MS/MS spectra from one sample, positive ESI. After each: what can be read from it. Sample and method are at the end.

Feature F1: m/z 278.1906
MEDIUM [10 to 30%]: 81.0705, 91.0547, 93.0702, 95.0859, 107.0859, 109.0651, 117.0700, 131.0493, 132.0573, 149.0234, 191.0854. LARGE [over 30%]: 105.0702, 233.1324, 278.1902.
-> The ion is C20H24N+. (p = 1.00). Elutes at 259 s.
Peak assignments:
- 81.0705 = C6H9+ (loss of C14H15N)
- 91.0547 = C7H7+ (loss of C13H17N)
- 93.0702 = C7H9+ (loss of C13H15N)
- 95.0859 = C7H11+ (loss of C13H13N)
- 105.0702 = C8H9+ (loss of C12H15N)
- 107.0859 = C8H11+ (loss of C12H13N)
- 117.0700 = C9H9+ (loss of C11H15N)
- 191.0854 = C15H11+ (loss of C5H13N)
- 233.1324 = C18H17+ (loss of C2H7N)
- 278.1902 = precursor

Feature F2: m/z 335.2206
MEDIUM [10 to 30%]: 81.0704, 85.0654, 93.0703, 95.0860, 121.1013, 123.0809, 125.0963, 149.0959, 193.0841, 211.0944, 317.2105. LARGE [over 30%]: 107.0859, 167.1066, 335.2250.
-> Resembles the [M+H-H2O]+ spectrum of FA 18:3;O2 (m/z 293.2111); the precursor differs by +C2H2O. That gives C20H31O4+. The scaffold is a hypothesis. Elutes at 265 s.
Peak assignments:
- 81.0704 = C6H9+
- 85.0654 = C5H9O+
- 93.0703 = C7H9+
- 95.0860 = C7H11+
- 107.0859 = C8H11+
- 121.1013 = C9H13+
- 149.0959 = C10H13O+ (loss of C10H18O3)
- 167.1066 = C10H15O2+ (loss of C10H16O2)
- 317.2105 = C20H29O3+ (loss of H2O)
- 335.2250 = precursor

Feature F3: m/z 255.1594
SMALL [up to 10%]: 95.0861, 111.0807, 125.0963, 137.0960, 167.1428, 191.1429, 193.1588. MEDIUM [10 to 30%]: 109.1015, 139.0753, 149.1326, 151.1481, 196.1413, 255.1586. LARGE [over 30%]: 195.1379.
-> The ion is C14H23O4+. (p = 0.99). Elutes at 252 s.
Peak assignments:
- 95.0861 = C7H11+ (loss of C7H12O4)
- 109.1015 = C8H13+ (loss of C6H10O4)
- 111.0807 = C7H11O+ (loss of C7H12O3)
- 137.0960 = C9H13O+ (loss of C5H10O3)
- 139.0753 = C8H11O2+ (loss of C6H12O2)
- 149.1326 = C11H17+ (loss of C3H6O4)
- 151.1481 = C11H19+ (loss of C3H4O4)
- 167.1428 = C11H19O+ (loss of C3H4O3)
- 191.1429 = C13H19O+ (loss of CH2O2 + H2O)
- 193.1588 = C13H21O+ (loss of CH2O3)
- 195.1379 = C12H19O2+ (loss of C2H4O2)
- 255.1586 = precursor

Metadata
Listed for the study as a whole: Homo sapiens, environmental samples
MS platform: Orbitrap (Q-Exactive)
Preparation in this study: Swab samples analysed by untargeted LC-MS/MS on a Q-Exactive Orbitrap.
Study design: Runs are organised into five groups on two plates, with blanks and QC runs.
Material: swab
